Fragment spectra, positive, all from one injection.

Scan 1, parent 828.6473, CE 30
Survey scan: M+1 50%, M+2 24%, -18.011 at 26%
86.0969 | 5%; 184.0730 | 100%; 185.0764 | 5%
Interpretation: Ion formula C47H91NO8P+; adduct and structure open. Likely class: Glycerophospholipids. Estimated probability 1.00. Elutes at 1127 s.
Peaks: m/z 86.0969 C5H12N+; m/z 184.0730 C5H15NO4P+

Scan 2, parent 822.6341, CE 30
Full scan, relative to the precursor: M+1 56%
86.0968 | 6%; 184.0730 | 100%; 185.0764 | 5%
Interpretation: Lipid: PC O-40:5 (C48H88NO7P, [M+H]+). Elutes at 1121 s.
Peaks: m/z 86.0968 C5H12N+; m/z 184.0730 C5H15NO4P+

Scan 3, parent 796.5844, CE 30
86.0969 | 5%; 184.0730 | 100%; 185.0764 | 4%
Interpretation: C45H83NO8P+; most likely C45H82NO8P as [M+H]+. No structure assigned. Likely class: Glycerophospholipids. Estimated probability 0.98. Elutes at 1119 s.
Peaks: m/z 86.0969 C5H12N+; m/z 184.0730 C5H15NO4P+

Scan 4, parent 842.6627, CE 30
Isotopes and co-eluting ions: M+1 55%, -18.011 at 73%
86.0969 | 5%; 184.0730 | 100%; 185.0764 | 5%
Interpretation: Level 3: PC 40:2 | C48H92NO8P | [M+H]+. Elutes at 1136 s.
Peaks: m/z 86.0969 C5H12N+; m/z 184.0730 C5H15NO4P+

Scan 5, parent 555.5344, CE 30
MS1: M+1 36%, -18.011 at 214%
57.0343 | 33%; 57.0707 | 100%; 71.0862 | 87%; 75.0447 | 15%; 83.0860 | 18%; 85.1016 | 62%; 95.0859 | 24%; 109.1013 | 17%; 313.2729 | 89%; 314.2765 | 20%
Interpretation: Ion formula C35H71O4+; adduct and structure open. Likely class: Glycerolipids. Estimated probability 1.00. Elutes at 1117 s.
Peaks: m/z 57.0343 C3H5O+; m/z 57.0707 C4H9+; m/z 71.0862 C5H11+; m/z 75.0447 C3H7O2+; m/z 83.0860 C6H11+; m/z 85.1016 C6H13+; m/z 95.0859 C7H11+; m/z 109.1013 C8H13+

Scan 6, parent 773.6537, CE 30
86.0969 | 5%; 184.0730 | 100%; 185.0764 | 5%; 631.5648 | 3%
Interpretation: Lipid SM 39:1;O2 (C44H89N2O6P, [M+H]+); chains and positions are not fixed. Estimated probability 0.96. Elutes at 1123 s.
Peaks: m/z 86.0969 C5H12N+; m/z 184.0730 C5H15NO4P+

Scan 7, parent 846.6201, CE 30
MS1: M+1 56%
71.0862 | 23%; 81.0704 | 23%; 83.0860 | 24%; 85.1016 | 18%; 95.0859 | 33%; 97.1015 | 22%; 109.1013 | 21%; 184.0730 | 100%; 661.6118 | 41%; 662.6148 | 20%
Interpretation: Fragments are those of a phosphatidylserine. Mass fits PS 40:1, C46H88NO10P, as [M+H]+. Only the total of carbons and double bonds is known. Elutes at 1140 s.
Peaks: m/z 71.0862 C5H11+; m/z 81.0704 C6H9+; m/z 83.0860 C6H11+; m/z 85.1016 C6H13+; m/z 95.0859 C7H11+; m/z 97.1015 C7H13+; m/z 109.1013 C8H13+; m/z 661.6118 C43H81O4+

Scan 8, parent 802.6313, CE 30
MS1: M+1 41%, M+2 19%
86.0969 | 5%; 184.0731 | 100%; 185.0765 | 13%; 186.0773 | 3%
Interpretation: [M+H]+ of PC 37:1, C45H88NO8P (rule-based lipid annotation). Elutes at 1128 s.
Peaks: m/z 86.0969 C5H12N+; m/z 184.0731 C5H15NO4P+

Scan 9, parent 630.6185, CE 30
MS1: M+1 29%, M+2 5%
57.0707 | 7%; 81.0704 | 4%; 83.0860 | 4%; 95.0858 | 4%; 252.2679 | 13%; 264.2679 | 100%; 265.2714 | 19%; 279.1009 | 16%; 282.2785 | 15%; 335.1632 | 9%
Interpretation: Lipid: Cer 18:1;O2/24:1 (C42H81NO3, [M+H-H2O]+). Elutes at 1140 s.
Peaks: m/z 57.0707 C4H9+; m/z 95.0858 C7H11+

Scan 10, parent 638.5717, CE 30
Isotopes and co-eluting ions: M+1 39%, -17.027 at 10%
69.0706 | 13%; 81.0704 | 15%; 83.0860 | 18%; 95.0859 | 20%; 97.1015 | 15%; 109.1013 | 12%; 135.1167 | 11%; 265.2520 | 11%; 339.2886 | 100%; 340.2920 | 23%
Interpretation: [M+NH4]+ of DG 18:1_18:1, C39H72O5 (rule-based lipid annotation). Elutes at 1134 s.
Peaks: m/z 69.0706 C5H9+; m/z 81.0704 C6H9+; m/z 83.0860 C6H11+; m/z 95.0859 C7H11+; m/z 97.1015 C7H13+; m/z 109.1013 C8H13+; m/z 135.1167 C10H15+

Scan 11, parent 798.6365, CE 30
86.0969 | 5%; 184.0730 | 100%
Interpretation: ether phosphatidylcholine; PC O-38:3; C46H88NO7P; [M+H]+. Elutes at 1131 s.
Peaks: m/z 86.0969 C5H12N+; m/z 184.0730 C5H15NO4P+

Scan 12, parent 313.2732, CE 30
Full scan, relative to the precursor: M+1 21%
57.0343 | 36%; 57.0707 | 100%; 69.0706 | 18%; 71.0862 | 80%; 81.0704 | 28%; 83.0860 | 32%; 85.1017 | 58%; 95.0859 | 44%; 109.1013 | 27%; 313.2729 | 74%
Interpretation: Ion formula C19H37O3+; adduct and structure open. Likely class: Glycerolipids. May be an in-source fragment. Estimated probability 1.00. Elutes at 1128 s.
Peaks: m/z 57.0343 C3H5O+; m/z 57.0707 C4H9+; m/z 69.0706 C5H9+; m/z 71.0862 C5H11+; m/z 81.0704 C6H9+; m/z 83.0860 C6H11+; m/z 85.1017 C6H13+; m/z 95.0859 C7H11+; m/z 109.1013 C8H13+; m/z 313.2729 C19H37O3+ (precursor)

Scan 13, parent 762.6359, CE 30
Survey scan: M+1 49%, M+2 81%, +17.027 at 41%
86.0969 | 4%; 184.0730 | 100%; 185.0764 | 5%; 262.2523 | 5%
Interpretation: [M+H]+ of PC O-35:0, C43H88NO7P (rule-based lipid annotation). Only the total of carbons and double bonds is known. Elutes at 1135 s.
Peaks: m/z 86.0969 C5H12N+; m/z 184.0730 C5H15NO4P+

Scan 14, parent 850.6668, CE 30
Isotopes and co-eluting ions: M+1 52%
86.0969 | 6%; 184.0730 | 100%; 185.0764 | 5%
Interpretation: Lipid: PC O-42:5 (C50H92NO7P, [M+H]+). Elutes at 1137 s.
Peaks: m/z 86.0969 C5H12N+; m/z 184.0730 C5H15NO4P+

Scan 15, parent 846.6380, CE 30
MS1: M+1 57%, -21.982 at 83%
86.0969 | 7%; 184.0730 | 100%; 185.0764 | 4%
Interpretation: ether phosphatidylcholine; PC O-42:7; C50H88NO7P; [M+H]+. Sum composition; the individual chains are not resolved. Elutes at 1128 s.
Peaks: m/z 86.0969 C5H12N+; m/z 184.0730 C5H15NO4P+

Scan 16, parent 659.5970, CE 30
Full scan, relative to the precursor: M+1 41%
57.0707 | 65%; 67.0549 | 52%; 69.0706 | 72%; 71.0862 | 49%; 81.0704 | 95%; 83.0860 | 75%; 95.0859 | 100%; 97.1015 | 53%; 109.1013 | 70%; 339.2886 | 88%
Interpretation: C43H79O4+; most likely C43H80O5 as [M+H-H2O]+. No structure assigned. Likely class: Glycerolipids. Estimated probability 0.92. Elutes at 1119 s.
Peaks: m/z 57.0707 C4H9+; m/z 67.0549 C5H7+; m/z 69.0706 C5H9+; m/z 71.0862 C5H11+; m/z 81.0704 C6H9+; m/z 83.0860 C6H11+; m/z 95.0859 C7H11+; m/z 97.1015 C7H13+; m/z 109.1013 C8H13+

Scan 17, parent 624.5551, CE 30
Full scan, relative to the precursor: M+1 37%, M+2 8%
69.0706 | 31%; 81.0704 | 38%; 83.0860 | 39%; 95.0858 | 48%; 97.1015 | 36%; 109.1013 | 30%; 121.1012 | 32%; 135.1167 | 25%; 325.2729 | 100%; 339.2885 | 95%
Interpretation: Level 3: DG 17:1_18:1 | C38H70O5 | [M+NH4]+. Elutes at 1125 s.
Peaks: m/z 69.0706 C5H9+; m/z 81.0704 C6H9+; m/z 83.0860 C6H11+; m/z 95.0858 C7H11+; m/z 97.1015 C7H13+; m/z 109.1013 C8H13+; m/z 121.1012 C9H13+; m/z 135.1167 C10H15+

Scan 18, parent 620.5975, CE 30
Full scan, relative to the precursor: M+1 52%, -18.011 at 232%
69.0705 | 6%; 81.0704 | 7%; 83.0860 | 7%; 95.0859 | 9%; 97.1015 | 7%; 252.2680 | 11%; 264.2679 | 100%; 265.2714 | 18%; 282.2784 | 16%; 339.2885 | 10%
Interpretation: Head-group and chain ions give ceramide: Cer 18:1;O2/22:1, C40H77NO3, [M+H]+. Elutes at 1142 s.
Peaks: m/z 69.0705 C5H9+; m/z 81.0704 C6H9+; m/z 83.0860 C6H11+; m/z 95.0859 C7H11+; m/z 97.1015 C7H13+

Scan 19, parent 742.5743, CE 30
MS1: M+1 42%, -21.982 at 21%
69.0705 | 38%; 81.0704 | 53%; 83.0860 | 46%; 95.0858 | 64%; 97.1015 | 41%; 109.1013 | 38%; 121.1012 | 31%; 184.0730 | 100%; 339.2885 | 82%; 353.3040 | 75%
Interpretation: Level 3: PC O-34:3 | C42H80NO7P | [M+H]+. Elutes at 1126 s.
Peaks: m/z 69.0705 C5H9+; m/z 81.0704 C6H9+; m/z 83.0860 C6H11+; m/z 95.0858 C7H11+; m/z 97.1015 C7H13+; m/z 109.1013 C8H13+; m/z 121.1012 C9H13+; m/z 184.0730 C5H15NO4P+

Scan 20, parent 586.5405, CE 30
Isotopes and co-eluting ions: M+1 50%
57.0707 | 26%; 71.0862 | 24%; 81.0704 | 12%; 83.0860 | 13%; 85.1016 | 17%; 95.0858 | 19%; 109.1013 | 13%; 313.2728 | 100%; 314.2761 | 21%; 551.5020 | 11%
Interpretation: Head-group and chain ions give diacylglycerol: DG 16:0_16:0, C35H68O5, [M+NH4]+. Elutes at 1126 s.
Peaks: m/z 57.0707 C4H9+; m/z 71.0862 C5H11+; m/z 81.0704 C6H9+; m/z 83.0860 C6H11+; m/z 85.1016 C6H13+; m/z 95.0858 C7H11+; m/z 109.1013 C8H13+

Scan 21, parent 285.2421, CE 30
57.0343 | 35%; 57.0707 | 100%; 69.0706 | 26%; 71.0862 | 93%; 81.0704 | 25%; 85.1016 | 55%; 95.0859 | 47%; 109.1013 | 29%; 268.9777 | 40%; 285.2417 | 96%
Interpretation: MG 14:0, C17H34O4, [M+H-H2O]+ (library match). Compound class: monoacylglycerol. Elutes at 1129 s.
Peaks: m/z 57.0343 C3H5O+; m/z 57.0707 C4H9+; m/z 69.0706 C5H9+; m/z 71.0862 C5H11+; m/z 81.0704 C6H9+; m/z 85.1016 C6H13+; m/z 95.0859 C7H11+; m/z 109.1013 C8H13+; m/z 285.2417 C17H33O3+ (precursor)

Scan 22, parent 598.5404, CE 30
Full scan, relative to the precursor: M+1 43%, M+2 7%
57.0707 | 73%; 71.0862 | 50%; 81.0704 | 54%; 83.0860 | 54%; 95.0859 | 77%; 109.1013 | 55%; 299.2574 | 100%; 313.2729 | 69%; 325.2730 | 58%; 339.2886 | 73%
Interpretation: Lipid: DG 33:1 (C36H68O5, [M+NH4]+). Elutes at 1119 s.
Peaks: m/z 57.0707 C4H9+; m/z 71.0862 C5H11+; m/z 81.0704 C6H9+; m/z 83.0860 C6H11+; m/z 95.0859 C7H11+; m/z 109.1013 C8H13+

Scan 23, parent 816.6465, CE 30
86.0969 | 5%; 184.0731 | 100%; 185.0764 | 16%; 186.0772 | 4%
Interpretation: C46H91NO8P+; most likely C46H90NO8P as [M+H]+. No structure assigned. Likely class: Glycerophospholipids. Estimated probability 1.00. Elutes at 1142 s.
Peaks: m/z 86.0969 C5H12N+; m/z 184.0731 C5H15NO4P+

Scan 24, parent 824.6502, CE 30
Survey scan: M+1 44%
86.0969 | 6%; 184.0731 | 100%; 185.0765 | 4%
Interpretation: [M+H]+ of PC O-40:4, C48H90NO7P (rule-based lipid annotation). Elutes at 1137 s.
Peaks: m/z 86.0969 C5H12N+; m/z 184.0731 C5H15NO4P+

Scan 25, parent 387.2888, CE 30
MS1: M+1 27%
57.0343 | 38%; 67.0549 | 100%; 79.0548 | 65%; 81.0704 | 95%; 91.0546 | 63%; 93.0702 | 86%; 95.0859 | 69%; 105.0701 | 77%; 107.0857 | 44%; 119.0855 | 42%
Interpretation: Ion formula C25H39O3+; adduct and structure open. Estimated probability 1.00. Elutes at 1134 s.
Peaks: m/z 57.0343 C3H5O+; m/z 67.0549 C5H7+; m/z 79.0548 C6H7+; m/z 81.0704 C6H9+; m/z 91.0546 C7H7+; m/z 93.0702 C7H9+; m/z 95.0859 C7H11+; m/z 105.0701 C8H9+; m/z 107.0857 C8H11+; m/z 119.0855 C9H11+

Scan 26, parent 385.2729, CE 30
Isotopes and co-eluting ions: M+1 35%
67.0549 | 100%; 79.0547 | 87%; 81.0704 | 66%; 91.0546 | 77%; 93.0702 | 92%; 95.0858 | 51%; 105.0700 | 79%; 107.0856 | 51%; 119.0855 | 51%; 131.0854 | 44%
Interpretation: Ion formula C25H37O3+; adduct and structure open. Estimated probability 0.99. Elutes at 1126 s.
Peaks: m/z 67.0549 C5H7+; m/z 79.0547 C6H7+; m/z 81.0704 C6H9+; m/z 91.0546 C7H7+; m/z 93.0702 C7H9+; m/z 95.0858 C7H11+; m/z 105.0700 C8H9+; m/z 107.0856 C8H11+; m/z 119.0855 C9H11+; m/z 131.0854 C10H11+

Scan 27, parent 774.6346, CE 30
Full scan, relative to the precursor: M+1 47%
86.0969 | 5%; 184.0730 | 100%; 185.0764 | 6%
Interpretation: Lipid: PC O-36:1 (C44H88NO7P, [M+H]+). Elutes at 1130 s.
Peaks: m/z 86.0969 C5H12N+; m/z 184.0730 C5H15NO4P+

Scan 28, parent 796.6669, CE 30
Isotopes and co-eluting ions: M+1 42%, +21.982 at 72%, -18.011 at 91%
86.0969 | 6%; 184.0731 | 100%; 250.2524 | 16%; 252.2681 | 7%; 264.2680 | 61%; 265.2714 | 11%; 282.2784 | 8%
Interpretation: HexCer 18:1;O2/23:1, C47H89NO8, [M+H]+; hexosylceramide by its class-specific fragments. Double-bond positions are not determined. Elutes at 1137 s.

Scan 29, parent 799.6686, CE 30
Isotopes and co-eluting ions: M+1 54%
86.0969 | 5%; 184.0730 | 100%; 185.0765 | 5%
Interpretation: [M+H]+ of SM 41:2;O2, C46H91N2O6P (rule-based lipid annotation). Elutes at 1129 s.
Peaks: m/z 86.0969 C5H12N+; m/z 184.0730 C5H15NO4P+

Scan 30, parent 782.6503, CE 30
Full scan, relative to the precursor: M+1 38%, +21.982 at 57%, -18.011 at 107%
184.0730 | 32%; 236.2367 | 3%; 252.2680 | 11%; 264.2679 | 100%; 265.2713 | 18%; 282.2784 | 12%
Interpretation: [M+H]+ of HexCer 18:1;O2/22:1, C46H87NO8 (rule-based lipid annotation). Elutes at 1122 s.

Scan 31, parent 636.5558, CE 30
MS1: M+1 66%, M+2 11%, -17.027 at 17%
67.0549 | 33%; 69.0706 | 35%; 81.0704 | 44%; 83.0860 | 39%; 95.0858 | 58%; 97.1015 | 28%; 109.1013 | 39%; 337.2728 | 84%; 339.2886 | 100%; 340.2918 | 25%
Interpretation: [M+NH4]+ of DG 18:1_18:2, C39H70O5 (rule-based lipid annotation). Elutes at 1117 s.
Peaks: m/z 67.0549 C5H7+; m/z 69.0706 C5H9+; m/z 81.0704 C6H9+; m/z 83.0860 C6H11+; m/z 95.0858 C7H11+; m/z 97.1015 C7H13+; m/z 109.1013 C8H13+

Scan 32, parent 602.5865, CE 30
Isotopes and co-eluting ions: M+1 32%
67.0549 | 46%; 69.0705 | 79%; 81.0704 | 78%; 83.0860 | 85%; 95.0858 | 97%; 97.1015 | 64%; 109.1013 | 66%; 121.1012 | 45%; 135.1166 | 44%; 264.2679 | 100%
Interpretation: Level 3: Cer 18:1;O2/22:1 | C40H77NO3 | [M+H-H2O]+. Elutes at 1141 s.
Peaks: m/z 67.0549 C5H7+; m/z 69.0705 C5H9+; m/z 81.0704 C6H9+; m/z 83.0860 C6H11+; m/z 95.0858 C7H11+; m/z 97.1015 C7H13+; m/z 109.1013 C8H13+; m/z 121.1012 C9H13+; m/z 135.1166 C10H15+

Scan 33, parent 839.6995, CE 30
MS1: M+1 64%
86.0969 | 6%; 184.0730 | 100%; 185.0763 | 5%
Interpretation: Level 3: SM 44:3;O2 | C49H95N2O6P | [M+H]+. Elutes at 1144 s.
Peaks: m/z 86.0969 C5H12N+; m/z 184.0730 C5H15NO4P+

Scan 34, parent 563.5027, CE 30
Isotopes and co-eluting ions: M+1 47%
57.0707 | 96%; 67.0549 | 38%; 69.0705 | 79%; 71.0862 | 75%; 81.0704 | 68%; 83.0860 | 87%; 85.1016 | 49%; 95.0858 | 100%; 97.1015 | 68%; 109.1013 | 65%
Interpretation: Ion formula C36H67O4+; adduct and structure open. Likely class: Glycerolipids. Estimated probability 0.99. Elutes at 1120 s.
Peaks: m/z 57.0707 C4H9+; m/z 67.0549 C5H7+; m/z 69.0705 C5H9+; m/z 71.0862 C5H11+; m/z 81.0704 C6H9+; m/z 83.0860 C6H11+; m/z 85.1016 C6H13+; m/z 95.0858 C7H11+; m/z 97.1015 C7H13+; m/z 109.1013 C8H13+

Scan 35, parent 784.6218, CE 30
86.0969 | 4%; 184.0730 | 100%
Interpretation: Ion formula C45H87NO7P+; adduct and structure open. Likely class: Glycerophospholipids. Estimated probability 0.94. Elutes at 1116 s.
Peaks: m/z 86.0969 C5H12N+; m/z 184.0730 C5H15NO4P+

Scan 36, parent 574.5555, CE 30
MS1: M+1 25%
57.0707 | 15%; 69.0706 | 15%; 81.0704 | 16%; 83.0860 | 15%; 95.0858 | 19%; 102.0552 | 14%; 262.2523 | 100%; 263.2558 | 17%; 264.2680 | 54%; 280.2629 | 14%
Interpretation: ceramide; Cer 38:2;O2; C38H73NO3; [M+H-H2O]+. Elutes at 1124 s.
Peaks: m/z 57.0707 C4H9+; m/z 69.0706 C5H9+; m/z 81.0704 C6H9+; m/z 83.0860 C6H11+; m/z 95.0858 C7H11+; m/z 102.0552 C4H8NO2+

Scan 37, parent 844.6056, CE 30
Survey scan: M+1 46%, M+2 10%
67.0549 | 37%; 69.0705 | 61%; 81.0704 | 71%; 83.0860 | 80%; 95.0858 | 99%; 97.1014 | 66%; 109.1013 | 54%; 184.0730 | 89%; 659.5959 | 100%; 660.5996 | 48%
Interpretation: Lipid: PS 40:2 (C46H86NO10P, [M+H]+). Elutes at 1124 s.
Peaks: m/z 67.0549 C5H7+; m/z 69.0705 C5H9+; m/z 81.0704 C6H9+; m/z 83.0860 C6H11+; m/z 95.0858 C7H11+; m/z 97.1014 C7H13+; m/z 109.1013 C8H13+

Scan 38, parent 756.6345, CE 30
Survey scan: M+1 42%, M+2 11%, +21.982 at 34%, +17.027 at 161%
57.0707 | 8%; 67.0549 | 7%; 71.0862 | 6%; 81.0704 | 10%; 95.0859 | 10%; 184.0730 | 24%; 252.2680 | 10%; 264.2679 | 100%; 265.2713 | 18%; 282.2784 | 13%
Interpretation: HexCer 18:1;O2/20:0, C44H85NO8, [M+H]+; hexosylceramide by its class-specific fragments. Elutes at 1123 s.
Peaks: m/z 57.0707 C4H9+; m/z 67.0549 C5H7+; m/z 71.0862 C5H11+; m/z 81.0704 C6H9+; m/z 95.0859 C7H11+

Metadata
Species: Cricetulus griseus
Mass spectrometer: Thermo Q Exactive Orbitrap
Material: Golgi membrane from CHO cells
Extract: acidified chloroform/methanol (1:2)
Run details: chromatography: Reversed phase; ACQUITY BEH C8 column (2.1 × 100 mm, 1.7 µm); Golgi membrane sample
Title: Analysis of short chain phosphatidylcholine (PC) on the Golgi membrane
